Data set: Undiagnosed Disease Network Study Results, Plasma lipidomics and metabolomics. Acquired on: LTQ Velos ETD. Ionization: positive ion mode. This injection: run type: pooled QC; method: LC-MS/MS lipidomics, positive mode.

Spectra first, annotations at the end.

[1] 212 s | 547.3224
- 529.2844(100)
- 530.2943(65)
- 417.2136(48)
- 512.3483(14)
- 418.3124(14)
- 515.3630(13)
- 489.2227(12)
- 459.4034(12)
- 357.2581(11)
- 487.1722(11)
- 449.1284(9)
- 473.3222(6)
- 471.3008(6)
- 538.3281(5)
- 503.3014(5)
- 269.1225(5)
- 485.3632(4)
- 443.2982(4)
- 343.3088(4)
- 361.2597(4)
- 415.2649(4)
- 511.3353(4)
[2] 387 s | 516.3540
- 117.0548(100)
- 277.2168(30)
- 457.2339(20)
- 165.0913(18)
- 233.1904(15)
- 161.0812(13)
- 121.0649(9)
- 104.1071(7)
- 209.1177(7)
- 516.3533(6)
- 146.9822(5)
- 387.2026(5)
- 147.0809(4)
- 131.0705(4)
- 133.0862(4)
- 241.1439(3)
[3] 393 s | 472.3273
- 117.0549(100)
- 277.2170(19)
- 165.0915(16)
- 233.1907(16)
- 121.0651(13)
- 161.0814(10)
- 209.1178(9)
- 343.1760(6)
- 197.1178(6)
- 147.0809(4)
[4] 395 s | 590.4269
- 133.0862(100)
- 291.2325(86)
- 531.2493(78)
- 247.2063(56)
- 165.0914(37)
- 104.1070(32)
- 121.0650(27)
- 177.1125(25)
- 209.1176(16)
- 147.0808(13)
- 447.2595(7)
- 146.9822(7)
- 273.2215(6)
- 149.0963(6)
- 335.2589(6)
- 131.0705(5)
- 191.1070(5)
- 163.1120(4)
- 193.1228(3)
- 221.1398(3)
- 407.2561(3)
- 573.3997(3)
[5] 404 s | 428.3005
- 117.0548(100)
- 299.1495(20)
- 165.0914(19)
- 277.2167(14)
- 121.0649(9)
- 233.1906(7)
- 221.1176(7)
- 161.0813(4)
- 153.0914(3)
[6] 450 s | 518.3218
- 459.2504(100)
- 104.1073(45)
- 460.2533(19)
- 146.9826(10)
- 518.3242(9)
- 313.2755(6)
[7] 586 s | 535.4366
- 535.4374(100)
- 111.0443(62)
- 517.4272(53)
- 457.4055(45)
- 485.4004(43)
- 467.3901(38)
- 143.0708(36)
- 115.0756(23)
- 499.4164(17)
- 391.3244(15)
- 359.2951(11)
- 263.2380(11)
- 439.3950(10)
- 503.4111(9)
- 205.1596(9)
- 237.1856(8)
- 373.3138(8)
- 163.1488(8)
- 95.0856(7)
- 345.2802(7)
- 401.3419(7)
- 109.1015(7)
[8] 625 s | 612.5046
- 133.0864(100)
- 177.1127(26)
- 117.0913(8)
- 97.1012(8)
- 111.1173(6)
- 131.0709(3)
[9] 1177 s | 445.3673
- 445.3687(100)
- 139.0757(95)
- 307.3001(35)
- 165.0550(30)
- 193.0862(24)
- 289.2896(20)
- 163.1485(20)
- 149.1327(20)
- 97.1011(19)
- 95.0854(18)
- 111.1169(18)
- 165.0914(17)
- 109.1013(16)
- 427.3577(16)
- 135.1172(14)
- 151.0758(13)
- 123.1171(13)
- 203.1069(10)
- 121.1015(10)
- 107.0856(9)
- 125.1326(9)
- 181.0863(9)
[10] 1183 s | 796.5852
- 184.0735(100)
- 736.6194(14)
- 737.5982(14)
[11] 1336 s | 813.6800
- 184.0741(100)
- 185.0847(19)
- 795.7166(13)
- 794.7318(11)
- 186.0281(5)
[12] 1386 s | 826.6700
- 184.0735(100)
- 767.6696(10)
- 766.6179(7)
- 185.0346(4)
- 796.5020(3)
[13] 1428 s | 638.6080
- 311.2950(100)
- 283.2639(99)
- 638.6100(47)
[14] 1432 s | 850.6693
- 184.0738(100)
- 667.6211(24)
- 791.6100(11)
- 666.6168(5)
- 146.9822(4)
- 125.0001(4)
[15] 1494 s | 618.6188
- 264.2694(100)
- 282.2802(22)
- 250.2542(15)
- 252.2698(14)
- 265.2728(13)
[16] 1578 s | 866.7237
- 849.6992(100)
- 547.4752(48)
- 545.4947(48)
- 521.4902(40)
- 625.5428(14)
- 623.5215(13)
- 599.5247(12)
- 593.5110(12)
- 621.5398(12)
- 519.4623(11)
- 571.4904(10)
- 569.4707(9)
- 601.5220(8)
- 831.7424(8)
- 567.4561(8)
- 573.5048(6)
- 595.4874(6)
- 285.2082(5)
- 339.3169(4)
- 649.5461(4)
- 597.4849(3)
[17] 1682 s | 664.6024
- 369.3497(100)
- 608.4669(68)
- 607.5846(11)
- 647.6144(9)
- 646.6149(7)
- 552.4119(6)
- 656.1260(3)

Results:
1 (547.3224): Level 4: C22H43N8O8+.
Peak assignments: 269.1225 C10H21O8+ | 357.2581 C11H33N8O5+ | 418.3124 C18H40N7O4+ | 443.2982 C20H39N6O5+ | 529.2844 C22H39N7O8+• | 530.2943 C22H40N7O8+ loss of NH3
2 (516.3540): Ion C27H50NO8+, likely [M+NH4]+ of C27H46O8; structure open. Class: Benzene and substituted derivatives.
Structure candidates for C27H46O8 [M+NH4]+, most likely first: COC(=O)COCCOCCOCCOCCOCCOc1ccc(C(C)(C)CC(C)(C)C)cc1 (in silico) (0.23) | something else (0.77)
Peak assignments: 117.0548 C5H9O3+ | 121.0649 C8H9O+ | 147.0809 C10H11O+ | 161.0812 C7H13O4+ | 165.0913 C10H13O2+ | 209.1177 C12H17O3+ | 233.1904 C16H25O+ | 277.2168 C18H29O2+ | 387.2026 C19H31O8+ | 516.3533 C27H50NO8+ precursor
3 (472.3273): Ion C25H46NO7+, likely [M+NH4]+ of C25H42O7; structure open. Class: Benzene and substituted derivatives. Estimated probability 0.99.
Structure candidates for C25H42O7 [M+NH4]+, most likely first: COC(=O)COCCOCCOCCOCCOc1ccc(C(C)(C)CC(C)(C)C)cc1 (in silico) (0.21) | CCCCCCCCc1ccc(OCCOCCOCCOCCOCC(=O)OC)cc1 (0.04) | something else (0.75)
Peak assignments: 117.0549 C5H9O3+ | 121.0651 C8H9O+ | 161.0814 C7H13O4+ | 165.0915 C10H13O2+ | 197.1178 C11H17O3+ | 209.1178 C12H17O3+ | 233.1907 C16H25O+ | 277.2170 C18H29O2+ | 343.1760 C17H27O7+
4 (590.4269): Composition C31H60NO9+; not identified further.
Peak assignments: 121.0650 C8H9O+ | 131.0705 C6H11O3+ | 147.0808 C10H11O+ | 149.0963 C10H13O+ | 163.1120 C11H15O+ | 165.0914 C10H13O2+ | 191.1070 C12H15O2+ | 209.1176 C12H17O3+ | 247.2063 C17H27O+ | 273.2215 C19H29O+ | 291.2325 C19H31O2+ | 447.2595 C22H39O9+
5 (428.3005): Composition C23H42NO6+; not identified further. Class: Benzene and substituted derivatives. Estimated probability 1.00.
Peak assignments: 117.0548 C5H9O3+ | 121.0649 C8H9O+ | 161.0813 C7H13O4+ | 165.0914 C10H13O2+ | 221.1176 C13H17O3+ | 233.1906 C16H25O+ | 277.2167 C18H29O2+ | 299.1495 C15H23O6+
6 (518.3218): Lipid LPC 16:0 (C24H50NO7P, [M+Na]+); chains and positions are not fixed.
Peak assignments: 104.1073 C5H14NO+ | 146.9826 C2H5NaO4P+ | 313.2755 C19H37O3+ | 459.2504 C21H41NaO7P+ loss of C3H9N | 518.3242 C24H50NNaO7P+ precursor
7 (535.4366): Tentative composition C33H59O5+. Estimated probability 0.75.
Peak assignments: 95.0856 C7H11+ | 109.1015 C8H13+ | 111.0443 C6H7O2+ | 115.0756 C6H11O2+ | 143.0708 C7H11O3+ | 163.1488 C12H19+ | 205.1596 C14H21O+ | 237.1856 C15H25O2+ | 263.2380 C18H31O+ | 345.2802 C23H37O2+ | 359.2951 C24H39O2+ | 401.3419 C27H45O2+ | 439.3950 C31H51O+ loss of C2H8O4 | 457.4055 C31H53O2+ loss of C2H6O3 | 467.3901 C32H51O2+ loss of CH8O3 | 485.4004 C32H53O3+ loss of CH6O2 | 499.4164 C33H55O3+ loss of 2 H2O | 503.4111 C32H55O4+ loss of CH4O | 517.4272 C33H57O4+ loss of H2O | 535.4374 C33H59O5+ precursor
8 (612.5046): Ion C32H70NO9+, likely [M+NH4]+ of C32H66O9; structure open.
Structure candidates for C32H66O9 [M+NH4]+, most likely first: CCCCCCCCCCCCCCCCOCCOCCOCCOCCOCCOCCOCCOCCO (0.50) | something else (0.50)
Peak assignments: 97.1012 C7H13+ | 111.1173 C8H15+ | 117.0913 C6H13O2+
9 (445.3673): Composition C29H49O3+; not identified further.
Peak assignments: 95.0854 C7H11+ | 97.1011 C7H13+ | 107.0856 C8H11+ | 109.1013 C8H13+ | 111.1169 C8H15+ | 121.1015 C9H13+ | 123.1171 C9H15+ | 125.1326 C9H17+ | 135.1172 C10H15+ | 139.0757 C8H11O2+ | 149.1327 C11H17+ | 151.0758 C9H11O2+ | 163.1485 C12H19+ | 165.0550 C9H9O3+ | 165.0914 C10H13O2+ | 181.0863 C10H13O3+ | 193.0862 C11H13O3+ | 203.1069 C13H15O2+ | 289.2896 C21H37+ | 307.3001 C21H39O+ | 427.3577 C29H47O2+ loss of H2O | 445.3687 C29H49O3+ precursor
10 (796.5852): Composition C45H83NO8P+; not identified further. Estimated probability 1.00.
Peak assignments: 184.0735 C5H15NO4P+
11 (813.6800): sphingomyelin; SM 42:2;O2; C47H93N2O6P; [M+H]+.
Peak assignments: 184.0741 C5H15NO4P+
12 (826.6700): Level 3: PC O-40:3 | C48H92NO7P | [M+H]+.
Peak assignments: 184.0735 C5H15NO4P+ | 767.6696 C47H92O5P+ loss of CHNO2
13 (638.6080): Composition C40H80NO4+; not identified further. Estimated probability 0.95.
Peak assignments: 283.2639 C18H35O2+ | 311.2950 C20H39O2+ | 638.6100 C40H80NO4+ precursor
14 (850.6693): Lipid PC O-42:5 (C50H92NO7P, [M+H]+); chains and positions are not fixed. Estimated probability 0.95.
Peak assignments: 184.0738 C5H15NO4P+
15 (618.6188): Composition C41H80NO2+; not identified further. Class: Sphingolipids.
Peak assignments: 250.2542 C17H32N+ | 252.2698 C17H34N+ | 264.2694 C18H34N+ | 282.2802 C18H36NO+
16 (866.7237): Composition C55H96NO6+; not identified further. Estimated probability 0.90.
Peak assignments: 519.4623 C30H63O6+ | 545.4947 C36H65O3+ | 573.5048 C41H65O+ | 599.5247 C36H71O6+ | 601.5220 C39H69O4+ | 625.5428 C38H73O6+ | 849.6992 C55H93O6+ loss of NH3
17 (664.6024): Fragments are those of a cholesteryl ester. Mass fits CE 18:3, C45H74O2, as [M+NH4]+.
Peak assignments: 607.5846 C43H75O+ loss of C2H3NO
